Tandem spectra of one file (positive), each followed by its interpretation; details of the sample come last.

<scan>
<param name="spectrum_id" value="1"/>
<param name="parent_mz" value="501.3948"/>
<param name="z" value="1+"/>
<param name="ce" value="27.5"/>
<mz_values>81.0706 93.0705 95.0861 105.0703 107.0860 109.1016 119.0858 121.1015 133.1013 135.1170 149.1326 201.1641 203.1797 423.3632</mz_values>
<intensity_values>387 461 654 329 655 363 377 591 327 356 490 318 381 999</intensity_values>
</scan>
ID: Composition C32H53O4+; not identified further.

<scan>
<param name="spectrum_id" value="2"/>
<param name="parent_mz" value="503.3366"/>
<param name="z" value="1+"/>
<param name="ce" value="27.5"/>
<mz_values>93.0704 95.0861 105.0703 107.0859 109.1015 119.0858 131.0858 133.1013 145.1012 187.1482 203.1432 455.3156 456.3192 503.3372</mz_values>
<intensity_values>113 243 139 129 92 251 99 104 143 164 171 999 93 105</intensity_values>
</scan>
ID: Composition C30H47O6+; not identified further.

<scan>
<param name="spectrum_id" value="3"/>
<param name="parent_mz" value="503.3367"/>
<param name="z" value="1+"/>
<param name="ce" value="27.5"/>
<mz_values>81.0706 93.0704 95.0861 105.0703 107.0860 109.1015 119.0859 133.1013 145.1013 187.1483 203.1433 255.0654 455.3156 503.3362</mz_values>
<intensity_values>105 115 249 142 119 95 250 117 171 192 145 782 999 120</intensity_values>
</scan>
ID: Composition C30H47O6+; not identified further.

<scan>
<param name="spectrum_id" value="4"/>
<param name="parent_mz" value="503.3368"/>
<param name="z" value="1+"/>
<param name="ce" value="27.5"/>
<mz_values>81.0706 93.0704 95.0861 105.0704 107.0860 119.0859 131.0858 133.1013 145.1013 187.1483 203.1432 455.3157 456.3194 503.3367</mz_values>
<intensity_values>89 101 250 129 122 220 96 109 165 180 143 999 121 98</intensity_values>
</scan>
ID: Composition C30H47O6+; not identified further.

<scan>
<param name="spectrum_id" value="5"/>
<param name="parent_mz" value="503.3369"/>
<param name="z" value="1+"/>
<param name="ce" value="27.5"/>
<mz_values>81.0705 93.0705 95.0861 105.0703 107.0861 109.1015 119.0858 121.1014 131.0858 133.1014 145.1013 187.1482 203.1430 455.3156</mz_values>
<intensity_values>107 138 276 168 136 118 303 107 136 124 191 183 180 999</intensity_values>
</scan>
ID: Composition C30H47O6+; not identified further.

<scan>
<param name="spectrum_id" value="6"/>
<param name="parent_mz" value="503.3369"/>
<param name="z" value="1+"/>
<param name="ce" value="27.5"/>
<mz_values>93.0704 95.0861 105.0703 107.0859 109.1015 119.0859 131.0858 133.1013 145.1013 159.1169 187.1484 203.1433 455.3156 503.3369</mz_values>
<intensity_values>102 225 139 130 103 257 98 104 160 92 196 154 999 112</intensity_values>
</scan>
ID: Composition C30H47O6+; not identified further.

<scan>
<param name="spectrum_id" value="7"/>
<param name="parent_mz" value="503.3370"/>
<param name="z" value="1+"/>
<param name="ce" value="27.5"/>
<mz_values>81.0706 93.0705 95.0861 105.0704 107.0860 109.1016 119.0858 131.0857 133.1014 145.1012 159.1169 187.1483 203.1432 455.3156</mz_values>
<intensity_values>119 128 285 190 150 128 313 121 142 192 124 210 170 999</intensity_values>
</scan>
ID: Composition C30H47O6+; not identified further.

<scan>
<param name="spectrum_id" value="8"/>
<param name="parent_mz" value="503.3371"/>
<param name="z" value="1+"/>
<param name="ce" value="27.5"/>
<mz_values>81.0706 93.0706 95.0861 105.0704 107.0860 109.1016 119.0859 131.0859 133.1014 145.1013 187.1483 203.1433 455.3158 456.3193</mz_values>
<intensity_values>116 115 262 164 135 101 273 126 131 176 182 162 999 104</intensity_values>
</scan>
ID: Composition C30H47O6+; not identified further.

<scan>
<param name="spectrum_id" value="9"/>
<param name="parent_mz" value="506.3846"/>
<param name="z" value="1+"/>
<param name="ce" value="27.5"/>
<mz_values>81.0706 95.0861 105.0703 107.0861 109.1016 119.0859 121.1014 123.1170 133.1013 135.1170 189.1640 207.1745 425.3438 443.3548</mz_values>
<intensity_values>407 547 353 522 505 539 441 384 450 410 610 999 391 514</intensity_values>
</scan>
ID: Composition C30H52NO5+; not identified further.

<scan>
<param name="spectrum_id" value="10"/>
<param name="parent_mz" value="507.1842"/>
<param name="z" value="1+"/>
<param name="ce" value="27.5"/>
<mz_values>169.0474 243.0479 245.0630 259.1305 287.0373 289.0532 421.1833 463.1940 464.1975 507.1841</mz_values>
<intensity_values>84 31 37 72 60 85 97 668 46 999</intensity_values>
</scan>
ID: Ion C23H32NaO11+, likely [M+Na]+ of C23H32O11; structure open.

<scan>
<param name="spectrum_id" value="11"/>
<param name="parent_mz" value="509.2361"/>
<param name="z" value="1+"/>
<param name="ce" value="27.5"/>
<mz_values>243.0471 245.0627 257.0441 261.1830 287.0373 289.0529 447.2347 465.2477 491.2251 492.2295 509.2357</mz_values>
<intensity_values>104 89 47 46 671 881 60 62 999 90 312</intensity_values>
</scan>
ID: Ion C24H38NaO10+, likely [M+Na]+ of C24H38O10; structure open.

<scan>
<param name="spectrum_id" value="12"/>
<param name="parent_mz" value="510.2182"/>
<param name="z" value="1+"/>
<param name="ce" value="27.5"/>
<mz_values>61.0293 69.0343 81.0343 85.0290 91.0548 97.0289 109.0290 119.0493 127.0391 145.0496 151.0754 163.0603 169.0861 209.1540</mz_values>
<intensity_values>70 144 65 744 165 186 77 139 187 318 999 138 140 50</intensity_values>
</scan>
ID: Ion C21H36NO13+, likely [M+NH4]+ of C21H32O13; structure open.

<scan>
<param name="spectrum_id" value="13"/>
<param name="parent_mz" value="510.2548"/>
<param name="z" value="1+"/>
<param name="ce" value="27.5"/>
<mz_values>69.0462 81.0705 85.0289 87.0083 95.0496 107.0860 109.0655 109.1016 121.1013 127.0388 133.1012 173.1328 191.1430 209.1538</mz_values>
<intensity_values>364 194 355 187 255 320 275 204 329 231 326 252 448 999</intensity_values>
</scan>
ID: Ion C22H40NO12+, likely [M+NH4]+ of C22H36O12; structure open.

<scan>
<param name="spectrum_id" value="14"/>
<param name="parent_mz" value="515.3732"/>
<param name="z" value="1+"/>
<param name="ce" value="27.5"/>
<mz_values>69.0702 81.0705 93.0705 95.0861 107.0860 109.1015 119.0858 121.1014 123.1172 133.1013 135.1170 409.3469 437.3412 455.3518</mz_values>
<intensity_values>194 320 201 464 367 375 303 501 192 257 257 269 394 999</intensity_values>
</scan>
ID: Composition C32H51O5+; not identified further. Class: Prenol lipids.

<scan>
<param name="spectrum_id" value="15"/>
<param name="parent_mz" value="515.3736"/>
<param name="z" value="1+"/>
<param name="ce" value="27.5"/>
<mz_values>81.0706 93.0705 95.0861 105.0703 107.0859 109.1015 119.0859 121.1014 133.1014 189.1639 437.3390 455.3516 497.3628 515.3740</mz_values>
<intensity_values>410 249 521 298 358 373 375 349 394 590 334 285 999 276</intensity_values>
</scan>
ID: Composition C32H51O5+; not identified further. Class: Prenol lipids.

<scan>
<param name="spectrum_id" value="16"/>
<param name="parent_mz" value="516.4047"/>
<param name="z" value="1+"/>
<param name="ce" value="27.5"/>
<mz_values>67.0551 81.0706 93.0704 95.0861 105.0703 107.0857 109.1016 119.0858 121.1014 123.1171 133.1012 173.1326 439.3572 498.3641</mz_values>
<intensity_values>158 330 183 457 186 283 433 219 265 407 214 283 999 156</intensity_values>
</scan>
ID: Ion C32H54NO4+, likely [M+NH4]+ of C32H50O4; structure open.

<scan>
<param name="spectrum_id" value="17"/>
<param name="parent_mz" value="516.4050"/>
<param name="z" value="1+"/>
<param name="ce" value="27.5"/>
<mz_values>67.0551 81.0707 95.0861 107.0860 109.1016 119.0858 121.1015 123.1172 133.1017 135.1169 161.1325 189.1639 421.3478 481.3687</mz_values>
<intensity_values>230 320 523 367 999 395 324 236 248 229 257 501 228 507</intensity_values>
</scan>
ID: Ion C32H54NO4+, likely [M+NH4]+ of C32H50O4; structure open. Class: Prenol lipids.

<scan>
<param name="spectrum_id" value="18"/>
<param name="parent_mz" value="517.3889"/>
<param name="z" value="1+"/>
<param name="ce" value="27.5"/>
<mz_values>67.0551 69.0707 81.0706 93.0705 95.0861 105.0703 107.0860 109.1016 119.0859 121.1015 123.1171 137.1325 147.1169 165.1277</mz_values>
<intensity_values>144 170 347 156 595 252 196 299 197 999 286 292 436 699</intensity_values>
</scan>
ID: Composition C32H53O5+; not identified further.

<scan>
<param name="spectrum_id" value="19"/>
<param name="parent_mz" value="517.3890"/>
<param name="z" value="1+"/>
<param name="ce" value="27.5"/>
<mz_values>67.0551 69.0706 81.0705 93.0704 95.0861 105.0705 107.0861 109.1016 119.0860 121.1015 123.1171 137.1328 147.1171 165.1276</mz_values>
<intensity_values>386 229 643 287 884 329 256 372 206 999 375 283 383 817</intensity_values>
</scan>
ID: Composition C32H53O5+; not identified further.

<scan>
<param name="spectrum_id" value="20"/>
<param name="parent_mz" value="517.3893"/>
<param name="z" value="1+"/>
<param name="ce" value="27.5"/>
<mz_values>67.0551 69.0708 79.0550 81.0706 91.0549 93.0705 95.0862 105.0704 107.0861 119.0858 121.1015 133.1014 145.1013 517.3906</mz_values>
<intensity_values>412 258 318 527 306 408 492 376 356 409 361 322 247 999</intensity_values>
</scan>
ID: Composition C32H53O5+; not identified further.

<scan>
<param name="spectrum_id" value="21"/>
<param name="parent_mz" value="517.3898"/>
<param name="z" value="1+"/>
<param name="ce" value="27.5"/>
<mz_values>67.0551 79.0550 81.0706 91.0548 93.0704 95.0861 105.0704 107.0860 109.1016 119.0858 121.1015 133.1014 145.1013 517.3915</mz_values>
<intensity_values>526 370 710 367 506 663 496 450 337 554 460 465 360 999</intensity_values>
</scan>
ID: Composition C32H53O5+; not identified further.

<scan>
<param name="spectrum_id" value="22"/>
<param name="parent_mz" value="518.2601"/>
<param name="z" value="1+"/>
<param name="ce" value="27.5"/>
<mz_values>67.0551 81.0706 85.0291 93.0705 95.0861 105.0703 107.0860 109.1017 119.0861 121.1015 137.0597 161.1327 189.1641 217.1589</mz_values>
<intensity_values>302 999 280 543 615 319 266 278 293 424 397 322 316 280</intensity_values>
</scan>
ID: Ion C24H40NO11+, likely [M+NH4]+ of C24H36O11; structure open.

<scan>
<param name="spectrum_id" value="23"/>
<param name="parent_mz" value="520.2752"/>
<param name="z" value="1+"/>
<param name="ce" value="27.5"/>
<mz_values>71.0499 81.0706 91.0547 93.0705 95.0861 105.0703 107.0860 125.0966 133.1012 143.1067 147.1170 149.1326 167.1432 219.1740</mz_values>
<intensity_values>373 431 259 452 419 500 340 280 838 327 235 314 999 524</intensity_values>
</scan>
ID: Ion C24H42NO11+, likely [M+NH4]+ of C24H38O11; structure open.

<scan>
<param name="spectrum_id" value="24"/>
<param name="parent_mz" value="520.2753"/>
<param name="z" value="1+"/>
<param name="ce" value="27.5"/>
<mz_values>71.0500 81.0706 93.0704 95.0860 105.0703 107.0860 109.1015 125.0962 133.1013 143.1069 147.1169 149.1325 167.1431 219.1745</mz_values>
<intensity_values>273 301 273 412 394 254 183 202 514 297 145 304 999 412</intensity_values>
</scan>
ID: Ion C24H42NO11+, likely [M+NH4]+ of C24H38O11; structure open.

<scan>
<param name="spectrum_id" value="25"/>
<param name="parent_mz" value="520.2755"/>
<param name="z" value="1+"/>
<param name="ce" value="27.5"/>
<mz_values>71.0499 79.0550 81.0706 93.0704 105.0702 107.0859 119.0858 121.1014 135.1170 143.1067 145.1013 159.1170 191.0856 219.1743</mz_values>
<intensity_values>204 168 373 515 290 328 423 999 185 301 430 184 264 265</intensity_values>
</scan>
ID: Ion C24H42NO11+, likely [M+NH4]+ of C24H38O11; structure open.

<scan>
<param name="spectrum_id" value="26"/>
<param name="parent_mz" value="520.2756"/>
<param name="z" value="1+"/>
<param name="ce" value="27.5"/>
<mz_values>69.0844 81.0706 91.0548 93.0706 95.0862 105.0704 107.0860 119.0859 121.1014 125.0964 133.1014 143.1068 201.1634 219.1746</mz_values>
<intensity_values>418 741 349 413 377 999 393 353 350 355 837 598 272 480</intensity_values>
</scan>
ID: Ion C24H42NO11+, likely [M+NH4]+ of C24H38O11; structure open.

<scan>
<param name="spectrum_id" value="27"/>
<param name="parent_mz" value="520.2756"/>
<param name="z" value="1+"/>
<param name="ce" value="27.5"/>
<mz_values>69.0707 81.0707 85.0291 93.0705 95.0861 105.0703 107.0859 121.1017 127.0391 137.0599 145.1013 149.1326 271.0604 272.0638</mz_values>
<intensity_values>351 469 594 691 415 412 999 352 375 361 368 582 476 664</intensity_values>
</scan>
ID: Ion C24H42NO11+, likely [M+NH4]+ of C24H38O11; structure open.

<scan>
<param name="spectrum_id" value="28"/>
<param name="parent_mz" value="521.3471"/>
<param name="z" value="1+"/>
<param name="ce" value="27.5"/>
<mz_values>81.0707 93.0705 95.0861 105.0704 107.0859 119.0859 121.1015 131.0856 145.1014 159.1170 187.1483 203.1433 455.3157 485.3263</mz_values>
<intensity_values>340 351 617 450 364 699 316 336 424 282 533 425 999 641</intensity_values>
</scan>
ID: Ion C30H49O7+, likely [M+H]+ of C30H48O7; structure open.
Structure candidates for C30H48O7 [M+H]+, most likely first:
Platicodigenin, CC1(C)CCC2(C(=O)O)C(O)CC3(C)C(=CCC4C5(C)CC(O)C(O)C(CO)(CO)C5CCC43C)C2C1: 0.45
CC1(C)CCC2(C(=O)O)CCC3(C)C(=CCC4C5(C)CC(O)C(O)C(CO)(CO)C5CCC43C)C2C1O: 0.07
CC1CCC2(C(=O)O)CCC3(C)C(=CCC4C5(C)CC(O)C(O)(O)C(C)(CO)C5CCC43C)C2C1(C)O: 0.03
CC1CCC23CCC4(C)C5(C)CCC6C(C)(CC(O)C(O)C6(CO)CO)C5CC(O)C4(OC2=O)C3C1C: 0.03
not listed: 0.42

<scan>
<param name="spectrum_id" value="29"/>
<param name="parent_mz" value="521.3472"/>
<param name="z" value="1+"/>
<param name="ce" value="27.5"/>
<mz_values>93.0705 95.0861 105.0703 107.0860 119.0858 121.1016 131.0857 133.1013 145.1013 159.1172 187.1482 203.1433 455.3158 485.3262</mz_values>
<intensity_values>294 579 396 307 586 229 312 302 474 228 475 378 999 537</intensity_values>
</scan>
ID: Ion C30H49O7+, likely [M+H]+ of C30H48O7; structure open. Class: Steroids and steroid derivatives.
Structure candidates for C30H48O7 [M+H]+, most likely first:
Platicodigenin, CC1(C)CCC2(C(=O)O)C(O)CC3(C)C(=CCC4C5(C)CC(O)C(O)C(CO)(CO)C5CCC43C)C2C1: 0.45
CC1(C)CCC2(C(=O)O)CCC3(C)C(=CCC4C5(C)CC(O)C(O)C(CO)(CO)C5CCC43C)C2C1O: 0.07
CC1CCC2(C(=O)O)CCC3(C)C(=CCC4C5(C)CC(O)C(O)(O)C(C)(CO)C5CCC43C)C2C1(C)O: 0.03
CC1CCC23CCC4(C)C5(C)CCC6C(C)(CC(O)C(O)C6(CO)CO)C5CC(O)C4(OC2=O)C3C1C: 0.03
not listed: 0.42

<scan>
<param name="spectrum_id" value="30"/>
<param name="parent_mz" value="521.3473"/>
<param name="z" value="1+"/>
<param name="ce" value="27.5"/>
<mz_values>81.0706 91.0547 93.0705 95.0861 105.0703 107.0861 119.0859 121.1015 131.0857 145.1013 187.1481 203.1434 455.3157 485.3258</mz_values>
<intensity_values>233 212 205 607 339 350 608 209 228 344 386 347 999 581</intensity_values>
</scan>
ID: Ion C30H49O7+, likely [M+H]+ of C30H48O7; structure open.
Structure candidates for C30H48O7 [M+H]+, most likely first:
Platicodigenin, CC1(C)CCC2(C(=O)O)C(O)CC3(C)C(=CCC4C5(C)CC(O)C(O)C(CO)(CO)C5CCC43C)C2C1: 0.45
CC1(C)CCC2(C(=O)O)CCC3(C)C(=CCC4C5(C)CC(O)C(O)C(CO)(CO)C5CCC43C)C2C1O: 0.07
CC1CCC2(C(=O)O)CCC3(C)C(=CCC4C5(C)CC(O)C(O)(O)C(C)(CO)C5CCC43C)C2C1(C)O: 0.03
CC1CCC23CCC4(C)C5(C)CCC6C(C)(CC(O)C(O)C6(CO)CO)C5CC(O)C4(OC2=O)C3C1C: 0.03
not listed: 0.42

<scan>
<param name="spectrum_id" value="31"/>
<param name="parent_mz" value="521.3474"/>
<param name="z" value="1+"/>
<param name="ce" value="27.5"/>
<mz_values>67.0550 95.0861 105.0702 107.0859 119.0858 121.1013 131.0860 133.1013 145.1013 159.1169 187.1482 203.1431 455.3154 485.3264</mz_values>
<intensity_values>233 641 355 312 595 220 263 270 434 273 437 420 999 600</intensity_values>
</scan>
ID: Ion C30H49O7+, likely [M+H]+ of C30H48O7; structure open.
Structure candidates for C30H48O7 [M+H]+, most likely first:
Platicodigenin, CC1(C)CCC2(C(=O)O)C(O)CC3(C)C(=CCC4C5(C)CC(O)C(O)C(CO)(CO)C5CCC43C)C2C1: 0.45
CC1(C)CCC2(C(=O)O)CCC3(C)C(=CCC4C5(C)CC(O)C(O)C(CO)(CO)C5CCC43C)C2C1O: 0.07
CC1CCC2(C(=O)O)CCC3(C)C(=CCC4C5(C)CC(O)C(O)(O)C(C)(CO)C5CCC43C)C2C1(C)O: 0.03
CC1CCC23CCC4(C)C5(C)CCC6C(C)(CC(O)C(O)C6(CO)CO)C5CC(O)C4(OC2=O)C3C1C: 0.03
not listed: 0.42

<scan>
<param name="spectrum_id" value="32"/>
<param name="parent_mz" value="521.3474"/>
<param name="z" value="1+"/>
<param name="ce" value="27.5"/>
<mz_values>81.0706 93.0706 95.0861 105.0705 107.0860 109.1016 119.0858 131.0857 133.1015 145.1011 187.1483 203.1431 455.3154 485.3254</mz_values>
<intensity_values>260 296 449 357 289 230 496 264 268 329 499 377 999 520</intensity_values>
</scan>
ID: Ion C30H49O7+, likely [M+H]+ of C30H48O7; structure open.
Structure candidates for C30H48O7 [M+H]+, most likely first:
Platicodigenin, CC1(C)CCC2(C(=O)O)C(O)CC3(C)C(=CCC4C5(C)CC(O)C(O)C(CO)(CO)C5CCC43C)C2C1: 0.45
CC1(C)CCC2(C(=O)O)CCC3(C)C(=CCC4C5(C)CC(O)C(O)C(CO)(CO)C5CCC43C)C2C1O: 0.07
CC1CCC2(C(=O)O)CCC3(C)C(=CCC4C5(C)CC(O)C(O)(O)C(C)(CO)C5CCC43C)C2C1(C)O: 0.03
CC1CCC23CCC4(C)C5(C)CCC6C(C)(CC(O)C(O)C6(CO)CO)C5CC(O)C4(OC2=O)C3C1C: 0.03
not listed: 0.42

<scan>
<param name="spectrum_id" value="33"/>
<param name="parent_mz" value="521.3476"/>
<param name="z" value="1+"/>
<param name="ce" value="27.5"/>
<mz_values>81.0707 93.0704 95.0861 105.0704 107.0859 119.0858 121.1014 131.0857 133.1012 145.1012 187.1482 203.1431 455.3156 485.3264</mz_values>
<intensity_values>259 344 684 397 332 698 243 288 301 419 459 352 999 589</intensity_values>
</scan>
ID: Ion C30H49O7+, likely [M+H]+ of C30H48O7; structure open.
Structure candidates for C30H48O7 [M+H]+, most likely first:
Platicodigenin, CC1(C)CCC2(C(=O)O)C(O)CC3(C)C(=CCC4C5(C)CC(O)C(O)C(CO)(CO)C5CCC43C)C2C1: 0.45
CC1(C)CCC2(C(=O)O)CCC3(C)C(=CCC4C5(C)CC(O)C(O)C(CO)(CO)C5CCC43C)C2C1O: 0.07
CC1CCC2(C(=O)O)CCC3(C)C(=CCC4C5(C)CC(O)C(O)(O)C(C)(CO)C5CCC43C)C2C1(C)O: 0.03
CC1CCC23CCC4(C)C5(C)CCC6C(C)(CC(O)C(O)C6(CO)CO)C5CC(O)C4(OC2=O)C3C1C: 0.03
not listed: 0.42

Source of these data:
Organism listed for the study: Platycodon grandiflorus
Mass spectrometer: Q Exactive
Dataset: Reference metabolome of Platycodon grandiflorus, several tissues, redundant spectra removed
